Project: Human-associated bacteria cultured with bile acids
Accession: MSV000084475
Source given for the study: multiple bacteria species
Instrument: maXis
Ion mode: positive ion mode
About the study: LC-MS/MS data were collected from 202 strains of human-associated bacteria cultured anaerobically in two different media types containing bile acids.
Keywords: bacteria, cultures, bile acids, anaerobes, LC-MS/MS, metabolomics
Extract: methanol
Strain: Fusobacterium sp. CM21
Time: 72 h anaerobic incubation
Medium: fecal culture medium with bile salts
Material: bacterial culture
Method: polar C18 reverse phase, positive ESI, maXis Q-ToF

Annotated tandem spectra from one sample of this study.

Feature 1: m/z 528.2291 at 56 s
246.1336(1.00) = C11H20NO5+ / 200.1286(0.36) = C10H18NO3+ / 247.1378(0.15) / 228.1226(0.14) = C11H18NO4+ / 218.1404(0.13) / 115.0386(0.09) = C5H7O3+ / 97.0280(0.07) = C5H5O2+ / 201.1327(0.06) / 464.2109(0.05) = C20H34NO11+ loss of CH2O2 + H2O / 210.1120(0.05) = C11H16NO3+
Identity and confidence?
Ion formula C21H38NO14+; adduct and structure open. (p = 0.97)

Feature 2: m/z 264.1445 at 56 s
200.1284(1.00) = C10H18NO3+ loss of CH2O2 + H2O / 131.0579(0.32) / 182.1177(0.22) = C10H16NO2+ loss of CH6O4 / 228.1230(0.19) = C11H18NO4+ loss of 2 H2O / 87.0309(0.16) / 246.1337(0.13) = C11H20NO5+ loss of H2O / 128.1071(0.13) = C7H14NO+ / 201.1317(0.11) / 86.0965(0.11) = C5H12N+ / 98.0973(0.09) = C6H12N+
Annotation?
C11H22NO6+; most likely C11H21NO6 as [M+H]+. No structure assigned. Class: Carboxylic acids and derivatives. (p = 0.97).
Structure candidates for C11H21NO6 [M+H]+, most likely first: CC(C)CC(NCC(=O)C(O)C(O)CO)C(=O)O: 0.19 | CC(C)CC(NCC1(O)OCC(O)C1O)C(=O)O (in silico): 0.16 | not listed: 0.65

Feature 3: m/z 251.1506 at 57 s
195.1131(1.00) = C10H15N2O2+ loss of C2H4N2 / 110.0709(0.74) = C5H8N3+ / 167.1183(0.28) = C9H15N2O+ loss of C3H4N2O / 251.1518(0.25) = C12H19N4O2+ (precursor) / 178.1347(0.23) / 125.0704(0.12) = C6H9N2O+ / 86.0963(0.11) = C5H12N+ / 223.1564(0.09) / 136.0617(0.09) / 194.1279(0.08) = C10H16N3O+ loss of C2H3NO
Best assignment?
C12H19N4O2+; most likely C12H18N4O2 as [M+H]+. No structure assigned. Class: Carboxylic acids and derivatives. (p = 0.84).
Structure candidates for C12H18N4O2 [M+H]+, most likely first: Cyclo(histidyl-leucyl), CC(C)CC1NC(=O)C(Cc2cnc[nH]2)NC1=O: 0.37 | not listed: 0.63

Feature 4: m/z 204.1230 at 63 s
98.0961(1.00) = C6H12N+ / 158.1170(0.91) = C8H16NO2+ loss of CH2O2 / 159.1172(0.15) / 84.0797(0.14) / 110.0700(0.12) / 136.0848(0.11) / 97.9938(0.08) / 116.0726(0.08) / 90.0571(0.08) / 186.9564(0.08)
Best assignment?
Ion formula C9H18NO4+; adduct and structure open. Class: Carboxylic acids and derivatives. (p = 0.99)

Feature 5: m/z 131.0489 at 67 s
103.0536(1.00) = C8H7+ loss of CO / 77.0383(0.65) = C6H5+ loss of C3H2O / 95.0491(0.17) / 102.0459(0.14) = C8H6+• / 78.0399(0.08) / 105.0428(0.07) / 111.9887(0.06) / 84.0447(0.05) / 81.0334(0.03) / 104.0663(0.03)
What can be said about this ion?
Ion formula C9H7O+; adduct and structure open. (p = 1.00)

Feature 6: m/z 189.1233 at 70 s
86.0957(1.00) = C5H12N+ / 84.0433(0.23) / 118.9423(0.11) / 84.0794(0.10) / 132.0994(0.09) / 97.9689(0.08) / 75.0561(0.06) = C2H7N2O+ / 139.9806(0.06) / 130.0875(0.06) / 118.0838(0.05)
Which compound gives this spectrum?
C8H17N2O3+; most likely C8H16N2O3 as [M+H]+. No structure assigned. Class: Carboxylic acids and derivatives. (p = 0.95).
Structure candidates for C8H16N2O3 [M+H]+, most likely first: Gly-Leu, CC(C)CC(NC(=O)CN)C(=O)O: 0.07 | Gly-Ile, CCC(C)C(NC(=O)CN)C(=O)O: 0.06 | not listed: 0.87

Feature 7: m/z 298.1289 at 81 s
234.1128(1.00) = C13H16NO3+ loss of CH2O2 + H2O / 250.1097(0.78) / 120.0803(0.65) = C8H10N+ / 132.0809(0.61) = C9H10N+ / 232.0970(0.37) = C13H14NO3+ loss of CH6O3 / 136.0622(0.34) / 119.0732(0.33) = C8H9N+• / 131.0568(0.30) / 204.1016(0.28) = C12H14NO2+ loss of C2H6O4 / 91.0528(0.28)
What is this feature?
C14H20NO6+; most likely C14H19NO6 as [M+H]+. No structure assigned. Class: Carboxylic acids and derivatives. (p = 0.93).
Structure candidates for C14H19NO6 [M+H]+, most likely first: O=C(O)C(Cc1ccccc1)NCC(=O)C(O)C(O)CO: 0.22 | O=C(O)C(Cc1ccccc1)NCC1(O)OCC(O)C1O: 0.10 | O=CC(NC(Cc1ccccc1)C(=O)O)C(O)C(O)CO (in silico): 0.03 | not listed: 0.65

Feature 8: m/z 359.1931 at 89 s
189.0875(1.00) = C7H13N2O4+ / 86.0593(0.75) = C4H8NO+ / 86.0957(0.26) = C5H12N+ / 143.1180(0.23) = C7H15N2O+ / 190.0914(0.08) / 144.1192(0.04) / 87.0615(0.04) / 84.0810(0.03) / 196.1108(0.03) / 229.1104(0.03)
What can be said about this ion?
C15H27N4O6+; most likely C15H26N4O6 as [M+H]+. No structure assigned. Class: Carboxylic acids and derivatives. (p = 0.96).
Structure candidates for C15H26N4O6 [M+H]+, most likely first: CC(C)CC(NC(=O)CN)C(=O)N1CC(O)CC1C(=O)NCC(=O)O (in silico): 0.10 | CCC(C)C(NC(=O)CN)C(=O)N1CC(O)CC1C(=O)NCC(=O)O (in silico): 0.04 | not listed: 0.86

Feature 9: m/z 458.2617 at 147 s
288.1556(1.00) = C12H22N3O5+ / 86.0597(0.96) = C4H8NO+ / 171.0761(0.66) = C7H11N2O3+ / 143.0816(0.44) = C6H11N2O2+ / 143.1185(0.25) = C7H15N2O+ / 175.1090(0.25) / 86.0957(0.24) = C5H12N+ / 289.1590(0.18) / 129.1021(0.18) = C6H13N2O+ / 87.0634(0.08)
Which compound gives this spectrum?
C20H36N5O7+; most likely C20H35N5O7 as [M+H]+. No structure assigned. Class: Carboxylic acids and derivatives. (p = 0.97)

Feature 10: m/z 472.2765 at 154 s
302.1706(1.00) = C13H24N3O5+ / 171.0763(0.69) = C7H11N2O3+ / 86.0591(0.55) = C4H8NO+ / 143.0828(0.36) / 86.0960(0.26) = C5H12N+ / 143.1183(0.24) = C7H15N2O+ / 303.1701(0.18) / 189.1216(0.13) / 132.1012(0.11) = C6H14NO2+ / 169.1328(0.11) = C9H17N2O+
Which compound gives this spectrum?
C21H38N5O7+; most likely C21H37N5O7 as [M+H]+. No structure assigned. Class: Carboxylic acids and derivatives. (p = 0.91)

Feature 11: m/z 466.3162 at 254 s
337.2533(1.00) = C24H33O+ / 412.2851(0.98) = C26H38NO3+ loss of 3 H2O / 319.2422(0.54) = C24H31+ / 227.1421(0.51) = C16H19O+ / 213.1650(0.37) / 199.1492(0.34) / 338.2545(0.30) / 209.1312(0.27) / 413.2922(0.24) / 211.1506(0.23)
What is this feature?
Neutral formula C26H43NO6 ([M+H]+); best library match glycocholic acid, SMILES CC(CCC(=O)NCC(=O)O)C1CCC2C3C(O)CC4CC(O)CCC4(C)C3CC(O)C12C. (Steroids and steroid derivatives)

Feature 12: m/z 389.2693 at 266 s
353.2467(1.00) = C24H33O2+ loss of 2 H2O / 335.2360(0.67) = C24H31O+ loss of 3 H2O / 336.2411(0.38) / 354.2553(0.37) = C24H34O2+• / 311.1992(0.32) = C21H27O2+ loss of C3H10O2 / 245.1544(0.31) = C16H21O2+ / 317.2271(0.31) = C24H29+ loss of H8O4 / 95.0846(0.31) = C7H11+ / 225.1677(0.28) / 143.0847(0.28) = C11H11+
What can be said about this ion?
Ion formula C24H37O4+; adduct and structure open. Class: Steroids and steroid derivatives. (p = 0.99).
Structure candidates, most likely first: 3,12-Diketocholanic acid, CC(CCC(=O)O)C1CCC2C3CCC4CC(=O)CCC4(C)C3CC(=O)C12C as [M+H]+: 0.07 | 7-Ketodeoxycholic acid, CC(CCC(=O)O)C1CCC2C3C(=O)CC4CC(O)CCC4(C)C3CC(O)C12C as [M+H-H2O]+: 0.05 | CC(CCC(=O)O)C1CCC2C3C(O)C(O)C4CC(O)CCC4(C)C3CC(O)C12C as [M+H-2H2O]+: 0.04 | not listed: 0.84

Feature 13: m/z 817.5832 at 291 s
355.2639(1.00) = C24H35O2+ / 373.2740(0.53) = C24H37O3+ / 356.2668(0.27) / 374.2789(0.15) / 337.2550(0.05) / 357.2748(0.05)
Which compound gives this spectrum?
Ion formula C48H81O10+; adduct and structure open. Class: Steroids and steroid derivatives. (p = 1.00).
Structure candidates for C24H40O5 [2M+H]+, most likely first: cholic acid, CC(CCC(=O)O)C1CCC2C3C(O)CC4CC(O)CCC4(C)C3CC(O)C12C: 0.30 | not listed: 0.70

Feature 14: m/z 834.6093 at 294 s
431.2779(1.00) = C26H39O5+ / 355.2643(0.23) = C24H35O2+ / 373.2748(0.16) = C24H37O3+ / 432.2812(0.10) / 449.2881(0.07) = C26H41O6+ / 356.2677(0.06) / 374.2771(0.04)
Identity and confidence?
Best ion formula, uncertain: C48H84NO10+. (p = 0.61)

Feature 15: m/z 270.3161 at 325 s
270.3155(1.00) = C18H40N+ (precursor) / 186.2218(0.32) = C12H28N+ loss of C6H12 / 102.1273(0.05) = C6H16N+ / 184.2056(0.04) = C12H26N+ loss of C6H14 / 187.2265(0.04) / 85.1003(0.01) = C6H13+ / 114.1273(0.01)
What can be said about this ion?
Ion formula C18H40N+; adduct and structure open. Class: Organonitrogen compounds. (p = 1.00)

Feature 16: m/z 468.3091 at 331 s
184.0731(1.00) = C5H15NO4P+ / 104.1063(0.42) = C5H14NO+ / 124.9996(0.12) = C2H6O4P+ / 86.0965(0.09) = C5H12N+ / 105.1116(0.06) / 468.3072(0.06) = C22H47NO7P+ (precursor) / 285.2432(0.04) = C17H33O3+ / 391.2332(0.04) / 109.1007(0.03)
Annotation?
Fragments are those of a lysophosphatidylcholine. Mass fits LPC 14:0, C22H46NO7P, as [M+H]+.

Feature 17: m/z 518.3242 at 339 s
184.0735(1.00) = C5H15NO4P+ / 104.1069(0.34) = C5H14NO+ / 86.0956(0.11) = C5H12N+ / 518.3283(0.08) = C26H49NO7P+ (precursor) / 125.0000(0.07) = C2H6O4P+ / 185.0760(0.04) / 500.3114(0.04) / 501.3154(0.03)
Which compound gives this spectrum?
Lipid: LPC 18:3 (C26H48NO7P, [M+H]+).

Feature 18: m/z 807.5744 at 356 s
415.2825(1.00) / 416.2855(0.27) / 433.2925(0.16) = C24H42NaO5+ / 357.2788(0.08) = C24H37O2+ / 434.2961(0.05) / 417.2879(0.04)
Annotation?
Ion formula C48H80NaO8+; adduct and structure open. Class: Steroids and steroid derivatives. (p = 0.97)

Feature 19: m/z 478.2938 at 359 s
337.2735(1.00) = C21H37O3+ / 431.2483(0.28) / 449.2595(0.27) / 306.2781(0.26) = C20H36NO+ / 98.9832(0.19) = H4O4P+ / 338.2789(0.19) / 413.2374(0.17) / 109.1014(0.13) = C8H13+ / 467.2674(0.12) / 395.2292(0.12)
What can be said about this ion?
Lipid: LPE 18:2 (C23H44NO7P, [M+H]+).

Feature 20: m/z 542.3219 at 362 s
483.2490(1.00) = C23H41NaO7P+ loss of C3H9N / 104.1062(0.48) = C5H14NO+ / 484.2535(0.28) / 146.9816(0.21) = C2H5NaO4P+ / 86.0965(0.16) = C5H12N+ / 337.2778(0.12) / 485.2517(0.09) / 542.3253(0.08) / 439.2266(0.07) / 105.1091(0.05)
What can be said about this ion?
C26H50NNaO7P+; most likely C26H50NO7P as [M+Na]+. No structure assigned. Class: Glycerophospholipids. (p = 0.98)

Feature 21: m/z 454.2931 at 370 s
313.2741(1.00) = C19H37O3+ / 282.2794(0.28) = C18H36NO+ / 314.2776(0.24) / 98.9842(0.12) = H4O4P+ / 81.0702(0.04) = C6H9+ / 283.2853(0.04) / 85.1009(0.04) / 95.0844(0.04) / 257.2455(0.03) / 315.2758(0.03)
Best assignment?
Level 3: LPE 16:0 | C21H44NO7P | [M+H]+.

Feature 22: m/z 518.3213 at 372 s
459.2494(1.00) = C21H41NaO7P+ loss of C3H9N / 104.1065(0.93) = C5H14NO+ / 184.0736(0.51) / 313.2750(0.51) / 146.9820(0.38) = C2H5NaO4P+ / 460.2513(0.34) / 86.0957(0.17) = C5H12N+ / 105.1111(0.08) / 518.3234(0.07) = C24H50NNaO7P+ (precursor) / 461.2577(0.05)
Which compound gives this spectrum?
Tentative: LPC 16:0 (C24H50NO7P, [M+Na]+). (lysophosphatidylcholine)

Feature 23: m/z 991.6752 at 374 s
496.3404(1.00) / 184.0727(0.29) = C5H15NO4P+ / 497.3484(0.25) / 104.1065(0.17) = C5H14NO+ / 478.3305(0.15) / 991.6729(0.13) = C48H101N2O14P2+ (precursor) / 479.3347(0.12) = C28H47O6+ / 498.3457(0.09) / 518.3265(0.05) = C33H44NO4+ / 499.3911(0.05)
Identity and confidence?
Ion formula C48H101N2O14P2+; adduct and structure open. Class: Glycerophospholipids. (p = 0.97)

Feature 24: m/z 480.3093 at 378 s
339.2895(1.00) = C21H39O3+ / 340.2932(0.28) / 308.2929(0.28) / 421.2101(0.23) / 167.9791(0.11) / 136.1220(0.10) / 85.1004(0.10) = C6H13+ / 422.2105(0.10) / 95.0841(0.09) / 285.2444(0.09)
Which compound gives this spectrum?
Level 3: LPE 18:1 | C23H46NO7P | [M+H]+.

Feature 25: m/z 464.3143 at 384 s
292.3007(1.00) = C20H38N+ / 394.3047(0.15) / 155.0120(0.12) / 225.0504(0.11) / 363.1535(0.10) / 207.0240(0.09) / 90.9780(0.09) / 264.2669(0.09) / 299.0635(0.09) / 293.3039(0.08)
Identity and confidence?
Ion formula C23H47NO6P+; adduct and structure open. Class: Glycerophospholipids. (p = 0.92)

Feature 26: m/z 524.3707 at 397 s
184.0739(1.00) = C5H15NO4P+ / 104.1073(0.34) = C5H14NO+ / 86.0955(0.10) = C5H12N+ / 524.3718(0.10) = C26H55NO7P+ (precursor) / 185.0790(0.07) / 339.2865(0.06) / 125.0009(0.06) / 341.3044(0.04) = C21H41O3+ / 109.0993(0.03)
Best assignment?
Lipid: LPC 18:0 (C26H54NO7P, [M+H]+).

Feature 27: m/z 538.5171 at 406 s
264.2696(1.00) / 265.2714(0.27) / 282.2802(0.15) / 252.2675(0.12) = C17H34N+ / 497.2752(0.10) / 498.2902(0.06) / 82.0646(0.04) / 97.1007(0.03) / 538.5220(0.03) = C34H68NO3+ (precursor)
Identity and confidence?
[M+H]+ of Cer 18:1;O2/16:0, C34H67NO3 (rule-based lipid annotation).

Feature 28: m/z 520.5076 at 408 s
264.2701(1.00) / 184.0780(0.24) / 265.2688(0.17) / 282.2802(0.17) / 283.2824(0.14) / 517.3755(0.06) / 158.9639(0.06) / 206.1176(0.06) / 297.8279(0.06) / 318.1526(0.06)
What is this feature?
[M+H-H2O]+ of Cer 18:1;O2/16:0, C34H67NO3 (rule-based lipid annotation).
